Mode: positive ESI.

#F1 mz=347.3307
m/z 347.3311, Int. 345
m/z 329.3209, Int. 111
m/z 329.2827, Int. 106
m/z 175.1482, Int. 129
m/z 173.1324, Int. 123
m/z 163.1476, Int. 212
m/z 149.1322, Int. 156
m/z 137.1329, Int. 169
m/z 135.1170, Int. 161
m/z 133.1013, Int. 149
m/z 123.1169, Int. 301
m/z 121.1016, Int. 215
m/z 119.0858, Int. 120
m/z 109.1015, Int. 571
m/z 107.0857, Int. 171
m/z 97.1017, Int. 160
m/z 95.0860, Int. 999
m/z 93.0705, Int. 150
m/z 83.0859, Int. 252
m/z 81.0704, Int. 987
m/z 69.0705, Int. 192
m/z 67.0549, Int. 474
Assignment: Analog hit: FA 18:2 | [M+H-H2O]+ | delta +84.0939 | +C6H12. That gives C24H43O+. Likely change: C6H12 more (longer chain). The formula is firmer than the structure. RT 11.7 min.
Peaks:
  67.0549 C5H7+
  69.0705 C5H9+
  81.0704 C6H9+
  83.0859 C6H11+
  93.0705 C7H9+
  95.0860 C7H11+
  97.1017 C7H13+
  107.0857 C8H11+
  109.1015 C8H13+
  119.0858 C9H11+
  121.1016 C9H13+
  123.1169 C9H15+
  133.1013 C10H13+
  135.1170 C10H15+
  137.1329 C10H17+
  149.1322 C11H17+
  163.1476 C12H19+
  175.1482 C13H19+
  347.3311 C24H43O+ (precursor)

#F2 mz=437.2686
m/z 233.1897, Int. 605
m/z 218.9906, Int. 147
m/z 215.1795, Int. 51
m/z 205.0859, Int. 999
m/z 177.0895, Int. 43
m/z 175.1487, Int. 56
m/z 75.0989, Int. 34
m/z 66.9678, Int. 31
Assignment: The ion is C28H37O4+. Confidence 0.91. RT 11.9 min.
Peaks:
  175.1487 C13H19+
  205.0859 C12H13O3+
  215.1795 C16H23+
  233.1897 C16H25O+

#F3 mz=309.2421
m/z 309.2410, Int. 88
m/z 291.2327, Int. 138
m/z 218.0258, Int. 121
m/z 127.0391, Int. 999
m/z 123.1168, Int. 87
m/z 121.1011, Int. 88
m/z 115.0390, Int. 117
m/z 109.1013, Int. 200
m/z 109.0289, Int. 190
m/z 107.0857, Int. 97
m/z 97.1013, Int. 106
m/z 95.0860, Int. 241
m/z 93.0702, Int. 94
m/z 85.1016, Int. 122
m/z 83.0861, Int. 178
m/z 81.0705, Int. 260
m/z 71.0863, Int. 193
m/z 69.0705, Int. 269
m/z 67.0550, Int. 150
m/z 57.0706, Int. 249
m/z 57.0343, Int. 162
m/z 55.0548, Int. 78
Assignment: The ion is C19H33O3+. Confidence 1.00. RT 12.1 min.
Peaks:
  55.0548 C4H7+
  57.0343 C3H5O+
  57.0706 C4H9+
  67.0550 C5H7+
  69.0705 C5H9+
  71.0863 C5H11+
  81.0705 C6H9+
  83.0861 C6H11+
  85.1016 C6H13+
  93.0702 C7H9+
  95.0860 C7H11+
  97.1013 C7H13+
  107.0857 C8H11+
  109.0289 C6H5O2+
  109.1013 C8H13+
  115.0390 C5H7O3+
  121.1011 C9H13+
  123.1168 C9H15+
  127.0391 C6H7O3+
  291.2327 C19H31O2+ (H2O lost)
  309.2410 C19H33O3+ (precursor)

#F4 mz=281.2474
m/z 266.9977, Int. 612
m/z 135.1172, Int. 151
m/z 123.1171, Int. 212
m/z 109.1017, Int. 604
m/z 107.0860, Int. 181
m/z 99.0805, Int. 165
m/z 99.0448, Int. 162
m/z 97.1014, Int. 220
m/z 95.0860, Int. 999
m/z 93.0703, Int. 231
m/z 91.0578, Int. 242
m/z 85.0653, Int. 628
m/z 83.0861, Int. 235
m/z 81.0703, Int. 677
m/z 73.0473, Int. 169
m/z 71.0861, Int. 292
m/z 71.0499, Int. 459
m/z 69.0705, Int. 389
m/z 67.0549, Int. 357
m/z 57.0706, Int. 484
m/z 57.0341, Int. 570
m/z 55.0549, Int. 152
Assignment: The ion is C18H33O2+. Confidence 1.00. RT 11.9 min.
Peaks:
  55.0549 C4H7+
  57.0341 C3H5O+
  57.0706 C4H9+
  67.0549 C5H7+
  69.0705 C5H9+
  71.0499 C4H7O+
  71.0861 C5H11+
  81.0703 C6H9+
  83.0861 C6H11+
  85.0653 C5H9O+
  93.0703 C7H9+
  95.0860 C7H11+
  97.1014 C7H13+
  99.0448 C5H7O2+
  99.0805 C6H11O+
  107.0860 C8H11+
  109.1017 C8H13+
  123.1171 C9H15+
  135.1172 C10H15+

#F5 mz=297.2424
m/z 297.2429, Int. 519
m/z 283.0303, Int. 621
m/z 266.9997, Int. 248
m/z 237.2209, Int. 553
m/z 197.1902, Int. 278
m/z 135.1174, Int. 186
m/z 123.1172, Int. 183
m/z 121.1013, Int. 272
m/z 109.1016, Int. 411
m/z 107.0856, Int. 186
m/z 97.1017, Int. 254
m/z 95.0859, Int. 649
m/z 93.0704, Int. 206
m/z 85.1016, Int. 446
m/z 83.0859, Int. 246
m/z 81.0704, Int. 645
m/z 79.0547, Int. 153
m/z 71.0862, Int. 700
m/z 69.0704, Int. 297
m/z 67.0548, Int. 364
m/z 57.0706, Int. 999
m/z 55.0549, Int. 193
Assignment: The ion is C18H33O3+. Confidence 1.00. RT 11.9 min.
Peaks:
  55.0549 C4H7+
  57.0706 C4H9+
  67.0548 C5H7+
  69.0704 C5H9+
  71.0862 C5H11+
  79.0547 C6H7+
  81.0704 C6H9+
  83.0859 C6H11+
  85.1016 C6H13+
  93.0704 C7H9+
  95.0859 C7H11+
  97.1017 C7H13+
  107.0856 C8H11+
  109.1016 C8H13+
  121.1013 C9H13+
  123.1172 C9H15+
  135.1174 C10H15+
  197.1902 C13H25O+
  297.2429 C18H33O3+ (precursor)

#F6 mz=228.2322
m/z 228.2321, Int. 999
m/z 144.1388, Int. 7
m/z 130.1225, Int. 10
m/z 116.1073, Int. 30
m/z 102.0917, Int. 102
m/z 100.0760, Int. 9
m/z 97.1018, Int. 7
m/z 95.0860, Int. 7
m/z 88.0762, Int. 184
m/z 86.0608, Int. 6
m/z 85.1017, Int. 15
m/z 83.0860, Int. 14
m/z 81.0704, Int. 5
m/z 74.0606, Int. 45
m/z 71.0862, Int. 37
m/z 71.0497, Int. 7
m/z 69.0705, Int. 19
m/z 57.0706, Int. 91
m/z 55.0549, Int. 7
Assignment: [M+H]+ of C14H29NO: Tetradecanamide, CCCCCCCCCCCCCC(N)=O, or an isomer much like it. Likely class: Fatty Acyls. Confidence 0.93. RT 12.0 min.
Peaks:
  57.0706 C4H9+
  69.0705 C5H9+
  71.0862 C5H11+
  74.0606 C3H8NO+
  83.0860 C6H11+
  85.1017 C6H13+
  88.0762 C4H10NO+
  95.0860 C7H11+
  100.0760 C5H10NO+
  102.0917 C5H12NO+
  116.1073 C6H14NO+
  130.1225 C7H16NO+ (C7H14 lost)
  228.2321 C14H30NO+ (precursor)
Chance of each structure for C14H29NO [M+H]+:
  93% Tetradecanamide, CCCCCCCCCCCCCC(N)=O
  7% not listed

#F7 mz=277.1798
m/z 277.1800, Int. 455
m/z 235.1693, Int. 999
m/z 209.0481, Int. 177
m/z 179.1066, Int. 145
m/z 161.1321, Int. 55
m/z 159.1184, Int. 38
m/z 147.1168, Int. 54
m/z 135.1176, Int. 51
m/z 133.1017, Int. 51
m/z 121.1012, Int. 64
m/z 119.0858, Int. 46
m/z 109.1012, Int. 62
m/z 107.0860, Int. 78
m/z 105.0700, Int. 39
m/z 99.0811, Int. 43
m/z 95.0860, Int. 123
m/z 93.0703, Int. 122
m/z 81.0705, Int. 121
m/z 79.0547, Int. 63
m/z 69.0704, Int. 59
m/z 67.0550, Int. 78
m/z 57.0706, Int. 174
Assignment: The ion is C17H25O3+. Confidence 1.00. RT 11.8 min.
Peaks:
  57.0706 C4H9+
  67.0550 C5H7+
  69.0704 C5H9+
  79.0547 C6H7+
  81.0705 C6H9+
  93.0703 C7H9+
  95.0860 C7H11+
  99.0811 C6H11O+
  107.0860 C8H11+
  109.1012 C8H13+
  119.0858 C9H11+
  121.1012 C9H13+
  133.1017 C10H13+
  135.1176 C10H15+
  147.1168 C11H15+
  161.1321 C12H17+
  179.1066 C11H15O2+ (C6H10O lost)
  235.1693 C15H23O2+ (C2H2O lost)
  277.1800 C17H25O3+ (precursor)

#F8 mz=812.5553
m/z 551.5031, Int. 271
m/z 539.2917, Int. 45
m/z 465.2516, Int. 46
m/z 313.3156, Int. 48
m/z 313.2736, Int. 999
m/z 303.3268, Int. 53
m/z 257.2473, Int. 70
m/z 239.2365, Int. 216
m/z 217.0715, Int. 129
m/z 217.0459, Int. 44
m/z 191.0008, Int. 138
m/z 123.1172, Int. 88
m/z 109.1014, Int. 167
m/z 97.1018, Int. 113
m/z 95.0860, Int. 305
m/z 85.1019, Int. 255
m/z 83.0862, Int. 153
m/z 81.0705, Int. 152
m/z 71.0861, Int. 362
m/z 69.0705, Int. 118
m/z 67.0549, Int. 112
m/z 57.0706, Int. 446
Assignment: SQDG 16:0_16:0, C41H78O12S, [M+NH4]+; sulfoquinovosyldiacylglycerol by its class-specific fragments. RT 13.0 min.
Peaks:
  57.0706 C4H9+
  67.0549 C5H7+
  69.0705 C5H9+
  71.0861 C5H11+
  81.0705 C6H9+
  83.0862 C6H11+
  85.1019 C6H13+
  95.0860 C7H11+
  97.1018 C7H13+
  109.1014 C8H13+
  123.1172 C9H15+
  191.0008 C6H7O5S+
  217.0715 C9H13O6+
  239.2365 C16H31O+
  257.2473 C16H33O2+
  313.2736 C19H37O3+
  465.2516 C22H41O8S+
  551.5031 C35H67O4+

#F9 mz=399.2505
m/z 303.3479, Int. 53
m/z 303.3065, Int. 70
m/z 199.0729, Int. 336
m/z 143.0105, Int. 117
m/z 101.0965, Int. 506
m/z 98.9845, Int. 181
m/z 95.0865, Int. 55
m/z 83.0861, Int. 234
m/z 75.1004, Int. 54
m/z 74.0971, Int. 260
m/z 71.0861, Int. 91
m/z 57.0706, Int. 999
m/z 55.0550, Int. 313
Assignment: [M+H]+, C18H39O7P, O(CCOCCCC)P(=O)(OCCOCCCC)OCCOCCCC, Tri(butoxyethyl)phosphate [level 2]. RT 11.7 min.
Peaks:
  55.0550 C4H7+
  57.0706 C4H9+ from *CCCC
  83.0861 C6H11+
  98.9845 H4O4P+
  101.0965 C6H13O+ from *CCOCCCC
  143.0105 C2H8O5P+
  199.0729 C6H16O5P+

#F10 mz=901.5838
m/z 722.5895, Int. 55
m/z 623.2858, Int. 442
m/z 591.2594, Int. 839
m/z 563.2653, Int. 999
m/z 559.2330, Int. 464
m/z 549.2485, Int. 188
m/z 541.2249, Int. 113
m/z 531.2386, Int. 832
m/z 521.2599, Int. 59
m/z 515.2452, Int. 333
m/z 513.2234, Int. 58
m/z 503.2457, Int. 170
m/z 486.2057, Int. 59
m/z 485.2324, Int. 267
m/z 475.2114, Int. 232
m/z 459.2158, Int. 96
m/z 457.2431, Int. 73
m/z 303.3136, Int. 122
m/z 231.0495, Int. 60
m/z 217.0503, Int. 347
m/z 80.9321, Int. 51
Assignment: Likely formula C56H76N4O6 ([M+H]+, ion C56H77N4O6+). Confidence 0.93. RT 14.4 min.
Peaks:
  217.0503 C12H9O4+
  485.2324 C31H33O5+
  503.2457 C32H31N4O2+
  531.2386 C30H33N3O6+•
  541.2249 C36H31NO4+•
  563.2653 C34H35N4O4+

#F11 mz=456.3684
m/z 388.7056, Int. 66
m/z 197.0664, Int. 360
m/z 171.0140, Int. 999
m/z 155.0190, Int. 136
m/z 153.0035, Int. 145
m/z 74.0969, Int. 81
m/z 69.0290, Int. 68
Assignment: No confident match or formula. RT 12.4 min.

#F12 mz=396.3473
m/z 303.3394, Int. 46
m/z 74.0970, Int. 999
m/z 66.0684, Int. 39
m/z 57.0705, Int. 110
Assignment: The ion is C24H46NO3+. Confidence 0.96. RT 11.7 min.
Peaks:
  57.0705 C4H9+
  74.0970 C4H12N+

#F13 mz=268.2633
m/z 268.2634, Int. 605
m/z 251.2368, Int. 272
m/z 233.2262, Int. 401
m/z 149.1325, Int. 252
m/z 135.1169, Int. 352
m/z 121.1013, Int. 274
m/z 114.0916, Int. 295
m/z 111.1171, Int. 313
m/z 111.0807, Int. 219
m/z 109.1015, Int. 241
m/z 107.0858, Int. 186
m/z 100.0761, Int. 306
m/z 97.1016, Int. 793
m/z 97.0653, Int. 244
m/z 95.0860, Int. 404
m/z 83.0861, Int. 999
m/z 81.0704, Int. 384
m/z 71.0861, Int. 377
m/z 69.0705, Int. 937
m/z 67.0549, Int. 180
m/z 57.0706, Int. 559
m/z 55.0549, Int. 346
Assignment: The ion is C17H34NO+. Likely class: Fatty Acyls. Confidence 1.00. RT 12.3 min.
Peaks:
  55.0549 C4H7+
  57.0706 C4H9+
  67.0549 C5H7+
  69.0705 C5H9+
  71.0861 C5H11+
  81.0704 C6H9+
  83.0861 C6H11+
  95.0860 C7H11+
  97.0653 C6H9O+
  97.1016 C7H13+
  100.0761 C5H10NO+
  107.0858 C8H11+
  109.1015 C8H13+
  111.0807 C7H11O+
  111.1171 C8H15+
  114.0916 C6H12NO+
  121.1013 C9H13+
  135.1169 C10H15+
  233.2262 C17H29+ (H2O + NH3 lost)
  251.2368 C17H31O+ (NH3 lost)
  268.2634 C17H34NO+ (precursor)

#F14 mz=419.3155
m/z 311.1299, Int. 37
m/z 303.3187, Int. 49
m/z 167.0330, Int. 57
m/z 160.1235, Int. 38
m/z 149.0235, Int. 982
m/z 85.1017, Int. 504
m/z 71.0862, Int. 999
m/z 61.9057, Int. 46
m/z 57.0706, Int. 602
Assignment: Unknown. RT 14.3 min.

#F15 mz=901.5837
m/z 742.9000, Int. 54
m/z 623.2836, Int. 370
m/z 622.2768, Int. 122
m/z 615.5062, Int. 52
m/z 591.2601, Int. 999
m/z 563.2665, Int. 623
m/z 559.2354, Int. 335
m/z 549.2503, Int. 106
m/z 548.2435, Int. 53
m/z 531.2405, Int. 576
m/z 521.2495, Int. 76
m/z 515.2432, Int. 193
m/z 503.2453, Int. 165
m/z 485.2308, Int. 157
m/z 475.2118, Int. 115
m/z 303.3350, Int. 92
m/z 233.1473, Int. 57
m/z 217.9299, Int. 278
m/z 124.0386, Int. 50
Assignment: Likely formula C56H76N4O6 ([M+H]+, ion C56H77N4O6+). Likely class: Tetrapyrroles and derivatives. Confidence 0.92. RT 13.8 min.
Peaks:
  475.2118 C29H31O6+
  485.2308 C29H31N3O4+•
  515.2432 C32H35O6+
  531.2405 C33H31N4O3+
  548.2435 C35H34NO5+
  549.2503 C33H33N4O4+
  559.2354 C34H31N4O4+
  563.2665 C34H35N4O4+
  591.2601 C35H35N4O5+

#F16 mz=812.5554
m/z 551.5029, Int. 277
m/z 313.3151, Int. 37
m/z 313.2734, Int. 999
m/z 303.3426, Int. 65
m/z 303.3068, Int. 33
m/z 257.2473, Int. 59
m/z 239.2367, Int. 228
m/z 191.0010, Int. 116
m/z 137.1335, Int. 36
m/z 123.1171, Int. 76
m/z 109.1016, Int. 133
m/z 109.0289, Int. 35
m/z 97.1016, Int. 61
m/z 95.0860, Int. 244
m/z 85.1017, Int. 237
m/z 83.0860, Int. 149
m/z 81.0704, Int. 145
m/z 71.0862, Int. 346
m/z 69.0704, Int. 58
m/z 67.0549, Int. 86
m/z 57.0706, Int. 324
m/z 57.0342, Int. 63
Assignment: [M+NH4]+ of SQDG 16:0_16:0, C41H78O12S (rule-based lipid annotation). RT 13.9 min.
Peaks:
  57.0342 C3H5O+
  57.0706 C4H9+
  67.0549 C5H7+
  69.0704 C5H9+
  71.0862 C5H11+
  81.0704 C6H9+
  83.0860 C6H11+
  85.1017 C6H13+
  95.0860 C7H11+
  97.1016 C7H13+
  109.1016 C8H13+
  123.1171 C9H15+
  191.0010 C6H7O5S+
  239.2367 C16H31O+
  257.2473 C16H33O2+

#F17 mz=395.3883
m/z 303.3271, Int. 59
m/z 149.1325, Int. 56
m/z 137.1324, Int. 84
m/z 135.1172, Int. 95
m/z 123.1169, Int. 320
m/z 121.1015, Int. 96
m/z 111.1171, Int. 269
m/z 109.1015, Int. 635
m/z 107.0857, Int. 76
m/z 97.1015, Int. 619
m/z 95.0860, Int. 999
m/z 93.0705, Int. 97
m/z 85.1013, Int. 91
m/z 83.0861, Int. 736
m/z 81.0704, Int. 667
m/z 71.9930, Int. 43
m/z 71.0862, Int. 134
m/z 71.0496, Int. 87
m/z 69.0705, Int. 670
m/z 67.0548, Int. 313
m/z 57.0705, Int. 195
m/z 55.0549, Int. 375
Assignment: The ion is C26H51O2+. Confidence 0.98. RT 12.4 min.
Peaks:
  55.0549 C4H7+
  57.0705 C4H9+
  67.0548 C5H7+
  69.0705 C5H9+
  71.0496 C4H7O+
  71.0862 C5H11+
  81.0704 C6H9+
  83.0861 C6H11+
  85.1013 C6H13+
  93.0705 C7H9+
  95.0860 C7H11+
  97.1015 C7H13+
  107.0857 C8H11+
  109.1015 C8H13+
  111.1171 C8H15+
  121.1015 C9H13+
  123.1169 C9H15+
  135.1172 C10H15+
  137.1324 C10H17+
  149.1325 C11H17+

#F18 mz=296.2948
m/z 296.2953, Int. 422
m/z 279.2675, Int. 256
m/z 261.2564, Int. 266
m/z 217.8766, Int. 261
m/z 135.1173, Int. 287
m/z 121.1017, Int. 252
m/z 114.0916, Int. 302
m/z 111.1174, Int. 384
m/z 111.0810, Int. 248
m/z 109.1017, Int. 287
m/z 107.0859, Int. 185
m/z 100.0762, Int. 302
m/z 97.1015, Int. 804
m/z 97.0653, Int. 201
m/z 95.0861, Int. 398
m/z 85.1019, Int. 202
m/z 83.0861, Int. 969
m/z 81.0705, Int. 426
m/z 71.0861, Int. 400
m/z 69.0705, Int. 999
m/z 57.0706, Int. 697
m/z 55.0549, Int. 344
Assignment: The ion is C19H38NO+. Likely class: Fatty Acyls. Confidence 1.00. RT 12.8 min.
Peaks:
  55.0549 C4H7+
  57.0706 C4H9+
  69.0705 C5H9+
  71.0861 C5H11+
  81.0705 C6H9+
  83.0861 C6H11+
  85.1019 C6H13+
  95.0861 C7H11+
  97.0653 C6H9O+
  97.1015 C7H13+
  100.0762 C5H10NO+
  107.0859 C8H11+
  109.1017 C8H13+
  111.0810 C7H11O+
  111.1174 C8H15+
  114.0916 C6H12NO+
  121.1017 C9H13+
  135.1173 C10H15+
  296.2953 C19H38NO+ (precursor)

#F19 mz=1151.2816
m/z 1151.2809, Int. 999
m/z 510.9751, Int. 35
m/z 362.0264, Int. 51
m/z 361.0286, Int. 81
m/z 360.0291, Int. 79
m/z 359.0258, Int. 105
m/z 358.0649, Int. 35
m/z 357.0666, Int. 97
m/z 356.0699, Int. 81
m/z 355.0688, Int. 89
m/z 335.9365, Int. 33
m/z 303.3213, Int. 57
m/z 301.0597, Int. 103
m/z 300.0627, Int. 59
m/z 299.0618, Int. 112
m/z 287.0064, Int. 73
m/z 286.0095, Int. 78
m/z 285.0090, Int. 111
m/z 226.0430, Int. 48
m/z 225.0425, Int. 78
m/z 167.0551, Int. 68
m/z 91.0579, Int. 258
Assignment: Unassigned. RT 12.4 min.

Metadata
Organism or sample type: Nostoc punctiforme PCC 73102
Mass spectrometer: Q Exactive HF
This injection: method: C18 reverse phase, positive ESI, Q Exactive HF; material: culture supernatant (SPE); extract: solid-phase extraction of supernatant
Title: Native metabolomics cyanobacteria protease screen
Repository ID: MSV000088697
